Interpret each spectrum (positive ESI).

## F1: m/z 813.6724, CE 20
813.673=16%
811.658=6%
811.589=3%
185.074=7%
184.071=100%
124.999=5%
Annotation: Lipid SM 42:2;O2 (C47H93N2O6P, [M+H]+); chains and positions are not fixed. Estimated probability 0.91. RT = 14.6 min.
Peak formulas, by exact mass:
  813.673 = C47H94N2O6P+ precursor
  184.071 = C5H15NO4P+

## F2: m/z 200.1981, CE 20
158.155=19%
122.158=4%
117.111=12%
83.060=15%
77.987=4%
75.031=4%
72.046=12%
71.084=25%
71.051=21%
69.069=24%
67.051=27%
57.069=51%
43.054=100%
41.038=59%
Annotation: Likely formula C12H25NO ([M+H]+, ion C12H26NO+). Estimated probability 0.93. RT = 14.3 min.
Peak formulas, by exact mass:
  72.046 = C3H6NO+
  71.084 = C5H11+
  69.069 = C5H9+
  57.069 = C4H9+
  43.054 = C3H7+
  41.038 = C3H5+
Ranked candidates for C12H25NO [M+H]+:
  Dodecanamide, CCCCCCCCCCCC(N)=O (0.10)
  something else (0.90)

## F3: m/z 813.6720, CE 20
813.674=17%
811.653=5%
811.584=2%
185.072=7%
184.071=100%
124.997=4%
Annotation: Lipid SM 42:2;O2 (C47H93N2O6P, [M+H]+); chains and positions are not fixed. Estimated probability 0.91. RT = 14.3 min.
Peak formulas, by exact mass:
  813.674 = C47H94N2O6P+ precursor
  184.071 = C5H15NO4P+

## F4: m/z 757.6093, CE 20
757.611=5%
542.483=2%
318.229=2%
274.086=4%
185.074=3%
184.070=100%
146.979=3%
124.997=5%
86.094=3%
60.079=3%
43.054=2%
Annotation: Likely formula C43H85N2O6P ([M+H]+, ion C43H86N2O6P+). Class: Sphingolipids. Estimated probability 0.97. RT = 14.3 min.
Peak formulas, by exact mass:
  757.611 = C43H86N2O6P+ precursor
  184.070 = C5H15NO4P+
  124.997 = C4HN2O3+

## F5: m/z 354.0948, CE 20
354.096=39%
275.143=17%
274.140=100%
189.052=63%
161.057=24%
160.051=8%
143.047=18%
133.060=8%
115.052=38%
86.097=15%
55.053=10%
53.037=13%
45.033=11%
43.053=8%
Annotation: Likely formula C16H19NO6S ([M+H]+, ion C16H20NO6S+). Estimated probability 0.90. RT = 14.3 min.
Peak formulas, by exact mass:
  354.096 = C16H20NO6S+ precursor
  274.140 = C16H20NO3+ (loss of SO3)
  189.052 = C11H9O3+
  161.057 = C10H9O2+
  143.047 = C10H7O+
  115.052 = C9H7+
  86.097 = C5H12N+
  55.053 = C4H7+
  53.037 = C4H5+
  45.033 = C2H5O+
  43.053 = C3H7+
Ranked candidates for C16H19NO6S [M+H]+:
  O=C(C=CC=Cc1ccc(O)c(OS(=O)(=O)O)c1)N1CCCCC1 (in silico) (0.07)
  O=C(C=CC=Cc1ccc(OS(=O)(=O)O)c(O)c1)N1CCCCC1 (in silico) (0.04)
  something else (0.89)

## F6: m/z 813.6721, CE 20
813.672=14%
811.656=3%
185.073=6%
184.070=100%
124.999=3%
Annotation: Lipid SM 42:2;O2 (C47H93N2O6P, [M+H]+); chains and positions are not fixed. Estimated probability 0.94. RT = 14.4 min.
Peak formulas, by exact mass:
  813.672 = C47H94N2O6P+ precursor
  184.070 = C5H15NO4P+

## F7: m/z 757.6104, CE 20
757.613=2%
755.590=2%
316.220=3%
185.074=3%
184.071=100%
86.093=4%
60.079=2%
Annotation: Likely formula C43H85N2O6P ([M+H]+, ion C43H86N2O6P+). Class: Sphingolipids. Estimated probability 0.97. RT = 14.2 min.
Peak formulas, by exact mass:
  757.613 = C43H86N2O6P+ precursor
  184.071 = C5H15NO4P+

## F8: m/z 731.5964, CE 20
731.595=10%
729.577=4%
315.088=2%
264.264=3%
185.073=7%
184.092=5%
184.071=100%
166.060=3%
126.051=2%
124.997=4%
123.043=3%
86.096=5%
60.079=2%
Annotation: Ion formula C41H84N2O6P+; adduct and structure open. Estimated probability 1.00. RT = 14.2 min.
Peak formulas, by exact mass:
  731.595 = C41H84N2O6P+ precursor
  184.071 = C5H15NO4P+
  86.096 = C5H12N+

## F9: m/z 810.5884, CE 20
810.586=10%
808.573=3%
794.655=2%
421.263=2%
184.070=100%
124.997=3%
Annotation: Likely formula C46H84NO8P ([M+H]+, ion C46H85NO8P+). Class: Glycerophospholipids. Estimated probability 0.93. RT = 14.4 min.
Peak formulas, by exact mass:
  184.070 = C5H15NO4P+

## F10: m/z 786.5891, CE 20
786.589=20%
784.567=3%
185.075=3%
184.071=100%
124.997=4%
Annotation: Ion formula C44H85NO8P+; adduct and structure open. Class: Glycerophospholipids. Estimated probability 1.00. RT = 14.6 min.
Peak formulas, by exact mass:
  786.589 = C44H85NO8P+ precursor
  184.071 = C5H15NO4P+
  124.997 = C2H6O4P+

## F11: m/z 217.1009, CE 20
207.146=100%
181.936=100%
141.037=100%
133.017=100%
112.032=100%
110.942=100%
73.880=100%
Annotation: Unknown. RT = 14.6 min

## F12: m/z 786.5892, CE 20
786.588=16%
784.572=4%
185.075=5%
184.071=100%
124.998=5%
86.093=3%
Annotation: Ion formula C44H85NO8P+; adduct and structure open. Class: Glycerophospholipids. Estimated probability 1.00. RT = 14.6 min.
Peak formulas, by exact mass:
  786.588 = C44H85NO8P+ precursor
  184.071 = C5H15NO4P+
  124.998 = C2H6O4P+

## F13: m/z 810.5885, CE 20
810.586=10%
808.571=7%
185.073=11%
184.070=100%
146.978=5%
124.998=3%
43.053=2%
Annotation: Ion formula C46H85NO8P+; adduct and structure open. Estimated probability 1.00. RT = 14.4 min

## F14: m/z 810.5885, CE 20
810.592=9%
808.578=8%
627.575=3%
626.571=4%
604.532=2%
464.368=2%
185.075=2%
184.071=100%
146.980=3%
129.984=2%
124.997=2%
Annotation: Likely formula C46H84NO8P ([M+H]+, ion C46H85NO8P+). Class: Glycerophospholipids. Estimated probability 0.91. RT = 14.6 min.
Peak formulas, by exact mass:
  810.592 = C46H85NO8P+ precursor
  184.071 = C5H15NO4P+

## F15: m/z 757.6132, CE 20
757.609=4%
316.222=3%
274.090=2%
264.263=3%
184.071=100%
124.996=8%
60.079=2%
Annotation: SM 38:2;O2, C43H85N2O6P, [M+H]+; sphingomyelin by its class-specific fragments. RT = 14.5 min.
Peak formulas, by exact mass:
  757.609 = C43H86N2O6P+ precursor
  184.071 = C5H15NO4P+
  124.996 = C4HN2O3+

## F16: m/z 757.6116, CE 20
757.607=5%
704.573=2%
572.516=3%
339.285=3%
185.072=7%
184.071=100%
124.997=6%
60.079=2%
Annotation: Likely formula C43H85N2O6P ([M+H]+, ion C43H86N2O6P+). Class: Sphingolipids. Estimated probability 0.98. RT = 14.4 min.
Peak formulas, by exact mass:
  184.071 = C5H15NO4P+

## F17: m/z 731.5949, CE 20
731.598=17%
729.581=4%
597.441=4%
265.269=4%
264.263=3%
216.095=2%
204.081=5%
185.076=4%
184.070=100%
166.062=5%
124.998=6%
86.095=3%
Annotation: Ion formula C41H84N2O6P+; adduct and structure open. Estimated probability 1.00. RT = 14.2 min.
Peak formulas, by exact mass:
  731.598 = C41H84N2O6P+ precursor
  184.070 = C5H15NO4P+
  166.062 = C5H13NO3P+

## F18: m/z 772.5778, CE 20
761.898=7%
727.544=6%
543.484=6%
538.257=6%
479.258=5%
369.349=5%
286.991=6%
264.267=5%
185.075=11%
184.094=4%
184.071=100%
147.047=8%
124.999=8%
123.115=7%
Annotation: Ion formula C43H83NO8P+; adduct and structure open. Class: Glycerophospholipids. Estimated probability 0.96. RT = 14.4 min.
Peak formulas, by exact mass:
  369.349 = C27H45+
  264.267 = C18H34N+
  184.094 = C9H14NO3+
  184.071 = C5H15NO4P+
  124.999 = C2H6O4P+
  123.115 = C9H15+

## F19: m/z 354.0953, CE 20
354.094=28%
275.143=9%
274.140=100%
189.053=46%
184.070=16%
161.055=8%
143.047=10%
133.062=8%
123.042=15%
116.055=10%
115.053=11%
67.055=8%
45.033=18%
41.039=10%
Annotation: Likely formula C16H19NO6S ([M+H]+, ion C16H20NO6S+). Estimated probability 0.90. RT = 14.3 min.
Peak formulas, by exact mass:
  274.140 = C16H20NO3+ (loss of SO3)
  189.053 = C11H9O3+
  143.047 = C10H7O+
  133.062 = C9H9O+
  123.042 = C7H7O2+
  115.053 = C9H7+
  67.055 = C5H7+
  45.033 = C2H5O+
  41.039 = C3H5+
Ranked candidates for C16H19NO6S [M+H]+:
  O=C(C=CC=Cc1ccc(O)c(OS(=O)(=O)O)c1)N1CCCCC1 (in silico) (0.07)
  O=C(C=CC=Cc1ccc(OS(=O)(=O)O)c(O)c1)N1CCCCC1 (in silico) (0.04)
  something else (0.89)

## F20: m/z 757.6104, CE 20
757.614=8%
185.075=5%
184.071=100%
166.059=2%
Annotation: Likely formula C43H85N2O6P ([M+H]+, ion C43H86N2O6P+). Class: Sphingolipids. Estimated probability 0.98. RT = 14.6 min.
Peak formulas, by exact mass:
  757.614 = C43H86N2O6P+ precursor
  184.071 = C5H15NO4P+

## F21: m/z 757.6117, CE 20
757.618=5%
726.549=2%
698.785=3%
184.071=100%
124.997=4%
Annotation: Likely formula C43H85N2O6P ([M+H]+, ion C43H86N2O6P+). Class: Sphingolipids. Estimated probability 0.98. RT = 14.5 min.
Peak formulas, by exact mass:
  757.618 = C43H86N2O6P+ precursor
  184.071 = C5H15NO4P+
  124.997 = C4HN2O3+

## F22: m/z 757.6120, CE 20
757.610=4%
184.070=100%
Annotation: Likely formula C43H85N2O6P ([M+H]+, ion C43H86N2O6P+). Class: Sphingolipids. Estimated probability 0.99. RT = 14.6 min.
Peak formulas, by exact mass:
  757.610 = C43H86N2O6P+ precursor
  184.070 = C5H15NO4P+

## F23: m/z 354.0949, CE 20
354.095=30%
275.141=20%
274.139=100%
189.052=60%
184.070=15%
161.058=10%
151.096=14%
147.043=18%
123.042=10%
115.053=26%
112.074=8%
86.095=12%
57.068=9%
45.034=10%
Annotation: Likely formula C16H19NO6S ([M+H]+, ion C16H20NO6S+). Estimated probability 0.90. RT = 14.5 min.
Peak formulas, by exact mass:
  354.095 = C16H20NO6S+ precursor
  274.139 = C16H20NO3+ (loss of SO3)
  189.052 = C11H9O3+
  161.058 = C10H9O2+
  151.096 = C6H15O4+
  147.043 = C9H7O2+
  123.042 = C7H7O2+
  115.053 = C9H7+
  112.074 = C6H10NO+
  86.095 = C5H12N+
  57.068 = C4H9+
  45.034 = C2H5O+
Ranked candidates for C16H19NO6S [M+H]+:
  O=C(C=CC=Cc1ccc(O)c(OS(=O)(=O)O)c1)N1CCCCC1 (in silico) (0.07)
  O=C(C=CC=Cc1ccc(OS(=O)(=O)O)c(O)c1)N1CCCCC1 (in silico) (0.04)
  something else (0.89)

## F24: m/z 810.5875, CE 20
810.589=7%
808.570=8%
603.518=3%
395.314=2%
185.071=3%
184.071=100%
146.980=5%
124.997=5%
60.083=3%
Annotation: Likely formula C46H84NO8P ([M+H]+, ion C46H85NO8P+). Class: Glycerophospholipids. Estimated probability 0.91. RT = 14.3 min.
Peak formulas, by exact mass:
  810.589 = C46H85NO8P+ precursor
  184.071 = C5H15NO4P+
  124.997 = C2H6O4P+

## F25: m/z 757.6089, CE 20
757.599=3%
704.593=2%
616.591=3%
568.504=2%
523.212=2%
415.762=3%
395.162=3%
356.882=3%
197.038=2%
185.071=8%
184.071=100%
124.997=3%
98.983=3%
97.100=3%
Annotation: Likely formula C43H85N2O6P ([M+H]+, ion C43H86N2O6P+). Estimated probability 0.96. RT = 14.2 min.
Peak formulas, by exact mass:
  184.071 = C5H15NO4P+

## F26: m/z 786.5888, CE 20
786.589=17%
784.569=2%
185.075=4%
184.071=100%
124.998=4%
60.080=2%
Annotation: Ion formula C44H85NO8P+; adduct and structure open. Estimated probability 1.00. RT = 14.4 min.
Peak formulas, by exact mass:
  786.589 = C44H85NO8P+ precursor
  184.071 = C5H15NO4P+
  124.998 = C2H6O4P+

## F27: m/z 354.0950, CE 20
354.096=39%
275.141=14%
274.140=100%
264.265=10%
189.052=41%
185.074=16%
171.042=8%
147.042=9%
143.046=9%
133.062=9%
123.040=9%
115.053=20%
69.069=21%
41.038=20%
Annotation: Likely formula C16H19NO6S ([M+H]+, ion C16H20NO6S+). Estimated probability 0.91. RT = 14.5 min.
Peak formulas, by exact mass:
  354.096 = C16H20NO6S+ precursor
  274.140 = C16H20NO3+ (loss of SO3)
  189.052 = C11H9O3+
  171.042 = C11H7O2+
  147.042 = C9H7O2+
  115.053 = C9H7+
  69.069 = C5H9+
  41.038 = C3H5+
Ranked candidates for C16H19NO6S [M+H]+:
  O=C(C=CC=Cc1ccc(O)c(OS(=O)(=O)O)c1)N1CCCCC1 (in silico) (0.07)
  O=C(C=CC=Cc1ccc(OS(=O)(=O)O)c(O)c1)N1CCCCC1 (in silico) (0.04)
  something else (0.89)

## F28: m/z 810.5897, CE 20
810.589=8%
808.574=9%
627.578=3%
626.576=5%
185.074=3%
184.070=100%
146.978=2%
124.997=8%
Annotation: Likely formula C46H84NO8P ([M+H]+, ion C46H85NO8P+). Class: Glycerophospholipids. Estimated probability 0.92. RT = 14.6 min.
Peak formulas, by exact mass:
  810.589 = C46H85NO8P+ precursor
  184.070 = C5H15NO4P+

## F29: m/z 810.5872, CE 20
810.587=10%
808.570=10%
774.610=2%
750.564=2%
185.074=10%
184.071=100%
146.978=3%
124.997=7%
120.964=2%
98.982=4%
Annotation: Likely formula C46H84NO8P ([M+H]+, ion C46H85NO8P+). Class: Glycerophospholipids. Estimated probability 0.94. RT = 14.6 min.
Peak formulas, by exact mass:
  810.587 = C46H85NO8P+ precursor
  184.071 = C5H15NO4P+

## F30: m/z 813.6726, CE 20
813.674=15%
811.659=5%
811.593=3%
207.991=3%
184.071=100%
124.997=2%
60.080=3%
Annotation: Lipid SM 42:2;O2 (C47H93N2O6P, [M+H]+); chains and positions are not fixed. Estimated probability 0.91. RT = 14.6 min.
Peak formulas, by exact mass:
  813.674 = C47H94N2O6P+ precursor
  184.071 = C5H15NO4P+

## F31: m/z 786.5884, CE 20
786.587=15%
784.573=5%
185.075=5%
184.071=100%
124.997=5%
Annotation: Ion formula C44H85NO8P+; adduct and structure open. Class: Glycerophospholipids. Estimated probability 1.00. RT = 14.3 min.
Peak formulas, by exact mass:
  184.071 = C5H15NO4P+
  124.997 = C2H6O4P+

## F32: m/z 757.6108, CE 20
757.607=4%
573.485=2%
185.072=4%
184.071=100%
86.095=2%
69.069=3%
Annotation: Lipid SM 38:2;O2 (C43H85N2O6P, [M+H]+); chains and positions are not fixed. Estimated probability 0.92. RT = 14.6 min.
Peak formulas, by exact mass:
  184.071 = C5H15NO4P+

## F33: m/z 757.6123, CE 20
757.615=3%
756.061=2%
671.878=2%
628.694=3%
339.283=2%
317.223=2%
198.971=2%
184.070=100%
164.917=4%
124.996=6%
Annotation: Likely formula C43H85N2O6P ([M+H]+, ion C43H86N2O6P+). Class: Sphingolipids. Estimated probability 0.97. RT = 14.2 min.
Peak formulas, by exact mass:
  757.615 = C43H86N2O6P+ precursor
  184.070 = C5H15NO4P+
  124.996 = C4HN2O3+

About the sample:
Organism or sample type: Homo sapiens
Instrument: Bruker TIMS tof MS
Extract: untreated raw urine
Material: urine
This injection: factor: Metabolite peak Area; sample source: Urine; chromatography: Reversed phase; Bruker Intensity Solo 1.8 C18-2 (2.1 × 100 mm 1.8 μm 90 Å)
Project: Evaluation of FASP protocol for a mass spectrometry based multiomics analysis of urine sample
